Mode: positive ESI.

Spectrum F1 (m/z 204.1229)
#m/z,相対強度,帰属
55.054,3,
60.045,11,
67.054,5,C5H7+ (C4H11NO4 lost)
71.086,7,C5H11+ (C4H7NO4 lost)
79.054,5,C6H7+ (C3H11NO4 lost)
81.070,12,C6H9+ (C3H9NO4 lost)
83.049,3,
85.065,4,
88.039,4,
93.070,2,
95.049,3,
95.085,11,C7H11+ (C2H7NO4 lost)
99.080,8,C6H11O+ (C3H7NO3 lost)
101.023,2,
101.060,6,C5H9O2+ (C4H9NO2 lost)
105.070,6,C8H9+ (CH9NO4 lost)
106.050,30,
107.085,3,
111.044,6,C6H7O2+ (C3H11NO2 lost)
123.080,78,C8H11O+ (CH7NO3 lost)
124.084,4,
129.054,5,C6H9O3+ (C3H9NO lost)
133.101,3,
139.982,3,
141.091,34,C8H13O2+ (CH5NO2 lost)
145.101,4,
151.075,25,C9H11O2+ (2 H2O + NH3 lost)
158.117,3,
159.117,3,
161.065,3,
163.111,3,
169.086,37,C9H13O3+ (H2O + NH3 lost)
183.078,14,
187.096,100,C9H15O4+ (NH3 lost)
188.071,3,
188.099,5,
Result: Composition C9H18NO4+; not identified further. (p = 1.00). Retention time: 2.4 min.

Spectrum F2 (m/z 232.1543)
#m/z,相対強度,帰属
61.040,6,
69.070,11,C5H9+ (C6H13NO4 lost)
72.081,6,C4H10N+ (C7H12O4 lost)
81.070,7,C6H9+ (C5H13NO4 lost)
86.096,100,C5H12N+ (C6H10O4 lost)
95.085,11,C7H11+ (C4H11NO4 lost)
100.039,24,C4H6NO2+ (C7H16O2 lost)
101.023,30,C4H5O3+ (C7H17NO lost)
109.101,6,C8H13+ (C3H9NO4 lost)
126.091,8,C7H12NO+ (C4H10O3 lost)
132.102,23,C6H14NO2+ (C5H8O2 lost)
133.101,9,C10H13+ (CH9NO4 lost)
135.080,6,C9H11O+ (C2H11NO3 lost)
140.107,14,C8H14NO+ (C3H8O3 lost)
142.086,7,C7H12NO2+ (C4H10O2 lost)
144.102,7,C7H14NO2+ (C4H8O2 lost)
152.107,10,C9H14NO+ (C2H8O3 lost)
153.091,5,C9H13O2+ (C2H9NO2 lost)
168.102,32,C9H14NO2+ (C2H8O2 lost)
168.138,26,C10H18NO+ (CH2O2 + H2O lost)
170.117,16,C9H16NO2+ (C2H6O2 lost)
172.133,5,C9H18NO2+ (C2H4O2 lost)
173.096,10,
179.107,13,C11H15O2+ (2 H2O + NH3 lost)
186.112,51,C9H16NO3+ (C2H6O lost)
186.149,29,C10H20NO2+ (CH2O2 lost)
187.112,8,
195.113,48,
196.116,12,
197.117,10,
213.123,38,
214.107,20,
214.126,8,
214.144,13,C11H20NO3+ (H2O lost)
215.107,9,
232.155,11,C11H22NO4+ (precursor)
Result: Composition C11H22NO4+; not identified further. (p = 0.99). Retention time: 2.5 min.

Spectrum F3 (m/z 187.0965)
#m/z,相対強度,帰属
67.054,4,C5H7+ (C4H8O4 lost)
79.054,9,C6H7+ (C3H8O4 lost)
81.070,22,C6H9+ (C3H6O4 lost)
85.065,3,
95.085,28,C7H11+ (C2H4O4 lost)
105.070,9,C8H9+ (CH6O4 lost)
123.080,100,C8H11O+ (CH2O2 + H2O lost)
124.084,5,
126.091,4,
141.091,22,C8H13O2+ (CH2O2 lost)
151.075,26,C9H11O2+ (2 H2O lost)
169.086,12,C9H13O3+ (H2O lost)
170.117,2,
187.097,15,C9H15O4+ (precursor)
Result: C9H15O4+; most likely C9H14O4 as [M+H]+. No structure assigned. (p = 0.92). Retention time: 2.5 min.

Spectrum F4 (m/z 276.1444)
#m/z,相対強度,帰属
55.055,13,C4H7+
56.050,12,C3H6N+
60.045,27,C2H6NO+
61.040,13,
74.060,48,C3H8NO+
83.049,12,C5H7O+ (C7H15NO5 lost)
83.085,30,C6H11+ (C6H11NO6 lost)
85.040,18,
88.039,18,C3H6NO2+ (C9H16O4 lost)
89.034,14,
95.049,12,C6H7O+ (C6H15NO5 lost)
95.085,17,C7H11+ (C5H11NO6 lost)
97.101,14,C7H13+ (C5H9NO6 lost)
101.060,24,C5H9O2+ (C7H13NO4 lost)
102.055,32,C4H8NO2+ (C8H14O4 lost)
106.050,40,C3H8NO3+ (C9H14O3 lost)
111.044,27,C6H7O2+ (C6H15NO4 lost)
111.080,33,C7H11O+ (C5H11NO5 lost)
120.065,74,C4H10NO3+ (C8H12O3 lost)
123.080,13,C8H11O+ (C4H11NO5 lost)
125.096,17,C8H13O+ (C4H9NO5 lost)
129.055,28,C6H9O3+ (C6H13NO3 lost)
139.075,13,C8H11O2+ (C4H11NO4 lost)
140.107,31,C8H14NO+ (C4H8O5 lost)
147.065,15,C6H11O4+ (C6H11NO2 lost)
175.097,18,C8H15O4+ (C4H7NO2 lost)
194.117,58,C11H16NO2+ (CH6O4 lost)
202.086,15,
212.128,98,C11H18NO3+ (CH2O2 + H2O lost)
223.132,14,
230.139,16,C11H20NO4+ (CH2O2 lost)
232.154,12,C11H22NO4+ (CO2 lost)
240.123,24,C12H18NO4+ (2 H2O lost)
241.144,16,
258.133,100,C12H20NO5+ (H2O lost)
259.115,13,
Result: C12H22NO6+; most likely C12H21NO6 as [M+H]+. No structure assigned. (p = 0.98). Retention time: 2.4 min.
Ranked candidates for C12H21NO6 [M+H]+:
CC(O)C(NC(=O)CCCCCCC(=O)O)C(=O)O (in silico): 19%
O=C(O)CCCCCCCC(=O)NC(CO)C(=O)O (in silico): 5%
something else: 76%

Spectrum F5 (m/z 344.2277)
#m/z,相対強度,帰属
70.065,6,
87.044,3,
89.060,100,C4H9O2+ from *CCOCCO
90.063,2,
112.087,2,
114.055,3,
115.087,2,
133.086,69,C6H13O3+ from *CCOCCOCCO
134.089,3,
158.092,5,
175.119,5,
177.112,19,C8H17O4+ from *CCOCCOCCOCCO
221.138,3,
239.149,3,
264.170,7,
283.174,3,
292.165,5,
327.201,49,C14H31O8+ (NH3 lost)
328.207,5,
Result: heptaethylene glycol, OCCOCCOCCOCCOCCOCCOCCO; C14H30O8, [M+NH4]+. No standard was run. Class: Organooxygen compounds. (p = 0.94). Retention time: 2.5 min.
Ranked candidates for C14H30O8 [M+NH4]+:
heptaethylene glycol, OCCOCCOCCOCCOCCOCCOCCO: 94%
something else: 6%

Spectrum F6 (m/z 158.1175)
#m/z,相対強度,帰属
55.055,6,C4H7+ (C4H9NO2 lost)
56.050,10,C3H6N+ (C5H10O2 lost)
67.054,6,C5H7+ (C3H9NO2 lost)
69.070,7,C5H9+ (C3H7NO2 lost)
70.065,6,C4H8N+ (C4H8O2 lost)
71.049,5,C4H7O+ (C4H9NO lost)
72.081,3,
79.054,3,
81.070,8,C6H9+ (C2H7NO2 lost)
85.028,3,
93.070,5,C7H9+ (CH7NO2 lost)
95.049,3,
95.085,100,C7H11+ (CH5NO2 lost)
97.065,28,C6H9O+ (C2H7NO lost)
97.101,20,C7H13+ (CH3NO2 lost)
98.060,10,C5H8NO+ (C3H8O lost)
98.068,3,
99.044,9,C5H7O2+ (C3H9N lost)
99.055,6,
105.070,3,
106.992,3,
111.080,6,C7H11O+ (CH5NO lost)
112.076,5,C6H10NO+ (C2H6O lost)
112.112,6,C7H14N+ (CH2O2 lost)
113.060,6,C6H9O2+ (C2H7N lost)
113.071,3,
116.071,3,
122.096,7,C8H12N+ (2 H2O lost)
123.080,12,C8H11O+ (H2O + NH3 lost)
125.002,10,
131.085,4,
139.075,6,
140.107,47,C8H14NO+ (H2O lost)
141.091,10,C8H13O2+ (NH3 lost)
141.110,3,
158.117,30,C8H16NO2+ (precursor)
Result: Composition C8H16NO2+; not identified further. (p = 0.99). Retention time: 2.5 min.

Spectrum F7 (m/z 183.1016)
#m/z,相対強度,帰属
55.054,5,C4H7+ (C6H8O3 lost)
67.054,5,C5H7+ (C5H8O3 lost)
71.049,11,C4H7O+ (C6H8O2 lost)
72.937,6,
81.070,17,C6H9+ (C4H6O3 lost)
83.049,6,C5H7O+ (C5H8O2 lost)
85.028,5,C4H5O2+ (C6H10O lost)
93.070,33,C7H9+ (C3H6O3 lost)
95.049,17,C6H7O+ (C4H8O2 lost)
95.085,47,C7H11+ (C3H4O3 lost)
97.065,30,C6H9O+ (C4H6O2 lost)
99.044,31,C5H7O2+ (C5H8O lost)
99.080,8,C6H11O+ (C4H4O2 lost)
101.060,6,C5H9O2+ (C5H6O lost)
105.070,8,C8H9+ (C2H6O3 lost)
109.065,6,C7H9O+ (C3H6O2 lost)
109.101,13,C8H13+ (C2H2O3 lost)
113.964,31,
119.085,22,C9H11+ (CH2O2 + H2O lost)
122.096,5,
123.044,25,C7H7O2+ (C3H8O lost)
123.080,100,C8H11O+ (C2H4O2 lost)
124.084,6,
125.060,74,C7H9O2+ (C3H6O lost)
127.075,6,C7H11O2+ (C3H4O lost)
131.974,19,
137.096,51,C9H13O+ (CH2O2 lost)
140.107,21,
141.091,11,C8H13O2+ (C2H2O lost)
141.958,8,
147.080,25,C10H11O+ (2 H2O lost)
155.070,10,C8H11O3+ (C2H4 lost)
155.106,18,C9H15O2+ (CO lost)
159.969,14,
165.091,85,C10H13O2+ (H2O lost)
183.101,42,C10H15O3+ (precursor)
Result: Composition C10H15O3+; not identified further. (p = 1.00). Retention time: 2.5 min.

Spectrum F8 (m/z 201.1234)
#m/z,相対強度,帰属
55.054,5,C4H7+ (C5H10N2O3 lost)
56.050,4,C3H6N+ (C6H11NO3 lost)
69.070,3,
71.049,5,C4H7O+ (C5H10N2O2 lost)
72.081,3,
73.065,3,
81.070,6,C6H9+ (C3H8N2O3 lost)
83.049,3,
86.096,3,
93.070,3,
95.085,34,C7H11+ (C2H6N2O3 lost)
97.065,8,C6H9O+ (C3H8N2O2 lost)
97.101,14,C7H13+ (C2H4N2O3 lost)
99.080,7,C6H11O+ (C3H6N2O2 lost)
101.060,19,C5H9O2+ (C4H8N2O lost)
105.070,2,
111.044,9,C6H7O2+ (C3H10N2O lost)
112.076,2,
112.112,3,
119.085,4,
122.096,4,C8H12N+ (CH5NO3 lost)
123.080,20,C8H11O+ (CH6N2O2 lost)
129.054,11,C6H9O3+ (C3H8N2 lost)
137.096,6,
140.107,100,C8H14NO+ (CH3NO2 lost)
141.091,2,
141.110,5,
147.065,8,
158.117,34,C8H16NO2+ (HNCO lost)
165.091,3,
166.085,2,
183.113,3,
183.138,5,
183.150,3,
184.132,4,
201.127,2,
Result: Composition C9H17N2O3+; not identified further. (p = 1.00). Retention time: 2.5 min.

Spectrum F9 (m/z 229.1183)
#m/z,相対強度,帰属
61.040,21,
67.054,9,C5H7+ (C5H10N2O4 lost)
72.081,24,C4H10N+ (C6H7NO4 lost)
81.070,19,C6H9+ (C4H8N2O4 lost)
93.070,9,C7H9+ (C3H8N2O4 lost)
95.049,15,C6H7O+ (C4H10N2O3 lost)
95.085,34,C7H11+ (C3H6N2O4 lost)
97.065,12,C6H9O+ (C4H8N2O3 lost)
99.044,19,C5H7O2+ (C5H10N2O2 lost)
105.070,14,C8H9+ (C2H8N2O4 lost)
109.065,17,C7H9O+ (C3H8N2O3 lost)
109.101,10,C8H13+ (C2H4N2O4 lost)
112.112,25,C7H14N+ (C3H3NO4 lost)
123.080,85,C8H11O+ (C2H6N2O3 lost)
125.060,15,C7H9O2+ (C3H8N2O2 lost)
137.060,16,C8H9O2+ (C2H8N2O2 lost)
140.107,46,C8H14NO+ (C2H3NO3 lost)
141.091,8,C8H13O2+ (C2H4N2O2 lost)
150.091,9,C9H12NO+ (CH5NO3 lost)
151.075,44,C9H11O2+ (CH6N2O2 lost)
153.091,10,C9H13O2+ (CH4N2O2 lost)
165.091,12,
166.086,45,C9H12NO2+ (CH5NO2 lost)
168.101,22,C9H14NO2+ (CH3NO2 lost)
169.086,100,C9H13O3+ (CH4N2O lost)
169.122,8,
182.117,9,
183.101,9,
183.114,9,C9H15N2O2+ (CH2O2 lost)
184.133,10,
193.084,9,
193.122,10,
194.117,10,
200.128,9,
211.109,61,
212.128,13,
Result: C10H17N2O4+; most likely C10H16N2O4 as [M+H]+. No structure assigned. (p = 0.92). Retention time: 2.5 min.
Ranked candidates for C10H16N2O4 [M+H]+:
5-butyl-5-(2-hydroxyethyl)-1,3-diazinane-2,4,6-trione, CCCCC1(CCO)C(=O)NC(=O)NC1=O: 8%
5-ethyl-5-(4-hydroxybutyl)-1,3-diazinane-2,4,6-trione, CCC1(CCCCO)C(=O)NC(=O)NC1=O: 6%
something else: 86%

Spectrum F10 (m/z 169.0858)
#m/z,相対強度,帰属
55.055,3,
56.050,3,
67.054,4,C5H7+ (C4H6O3 lost)
69.034,4,C4H5O+ (C5H8O2 lost)
71.049,3,
79.054,9,C6H7+ (C3H6O3 lost)
81.070,11,C6H9+ (C3H4O3 lost)
83.049,3,
85.065,3,
91.054,2,
93.070,6,C7H9+ (C2H4O3 lost)
95.049,4,C6H7O+ (C3H6O2 lost)
95.085,42,C7H11+ (C2H2O3 lost)
97.065,4,
99.044,9,C5H7O2+ (C4H6O lost)
101.060,3,
105.070,17,C8H9+ (CH2O2 + H2O lost)
107.085,4,C8H11+ (CH2O3 lost)
108.089,2,
109.028,5,C6H5O2+ (C3H8O lost)
109.065,13,C7H9O+ (C2H4O2 lost)
111.044,4,
112.076,4,
123.080,100,C8H11O+ (CH2O2 lost)
124.084,6,
125.060,11,C7H9O2+ (C2H4O lost)
126.091,2,
127.075,3,
133.065,13,C9H9O+ (2 H2O lost)
141.055,13,C7H9O3+ (C2H4 lost)
141.091,8,C8H13O2+ (CO lost)
150.091,2,
151.075,43,C9H11O2+ (H2O lost)
152.080,3,
152.107,6,
169.086,7,C9H13O3+ (precursor)
Result: Composition C9H13O3+; not identified further. (p = 1.00). Retention time: 2.4 min.

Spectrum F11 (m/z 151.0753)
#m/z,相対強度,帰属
55.018,3,
67.054,5,C5H7+ (C4H4O2 lost)
79.054,5,C6H7+ (C3H4O2 lost)
81.070,7,C6H9+ (C3H2O2 lost)
84.081,3,
87.004,4,
88.004,5,
89.060,9,
91.054,4,C7H7+ (C2H4O2 lost)
93.070,5,C7H9+ (C2H2O2 lost)
95.049,4,
95.085,18,C7H11+ (C2O2 lost)
97.009,3,
105.070,26,C8H9+ (CH2O2 lost)
107.085,5,C8H11+ (CO2 lost)
108.081,3,
109.065,10,C7H9O+ (C2H2O lost)
111.020,2,
123.080,100,C8H11O+ (CO lost)
124.084,6,
133.065,11,C9H9O+ (H2O lost)
133.101,2,
151.075,25,C9H11O2+ (precursor)
Result: Composition C9H11O2+; not identified further. (p = 1.00) Co-elutes with F10, which gives this ion as a fragment: possibly formed in the source. Retention time: 2.4 min.

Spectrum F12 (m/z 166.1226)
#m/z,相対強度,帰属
56.050,4,C3H6N+ (C7H10O lost)
61.040,5,
71.049,3,
79.054,33,C6H7+ (C4H9NO lost)
80.049,3,C5H6N+ (C5H10O lost)
81.070,8,C6H9+ (C4H7NO lost)
82.065,6,C5H8N+ (C5H8O lost)
84.081,4,C5H10N+ (C5H6O lost)
84.960,8,
85.065,8,C5H9O+ (C5H7N lost)
91.054,5,C7H7+ (C3H9NO lost)
92.049,3,C6H6N+ (C4H10O lost)
93.070,7,C7H9+ (C3H7NO lost)
95.085,5,C7H11+ (C3H5NO lost)
96.081,6,C6H10N+ (C4H6O lost)
97.065,3,
102.970,2,
105.070,5,C8H9+ (C2H7NO lost)
107.049,3,C7H7O+ (C3H9N lost)
107.085,72,C8H11+ (C2H5NO lost)
108.081,17,C7H10N+ (C3H6O lost)
109.065,15,C7H9O+ (C3H7N lost)
111.080,2,
120.081,29,C8H10N+ (C2H6O lost)
121.065,8,C8H9O+ (C2H7N lost)
121.101,9,C9H13+ (CH3NO lost)
123.080,6,C8H11O+ (C2H5N lost)
124.112,45,C8H14N+ (C2H2O lost)
125.060,5,
125.096,6,C8H13O+ (C2H3N lost)
131.085,11,C10H11+ (H2O + NH3 lost)
139.075,3,
148.112,23,C10H14N+ (H2O lost)
149.060,6,
149.096,15,C10H13O+ (NH3 lost)
166.122,100,C10H16NO+ (precursor)
Result: Composition C10H16NO+; not identified further. (p = 1.00). Retention time: 2.5 min.

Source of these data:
Source given for the study: built environment
Acquired on: Q Exactive
This injection: extract: 50% ethanol; setting: research building; method: C18 positive ESI Q Exactive Plus; material: metal surface swab; surface location: door_handle_lab
Project: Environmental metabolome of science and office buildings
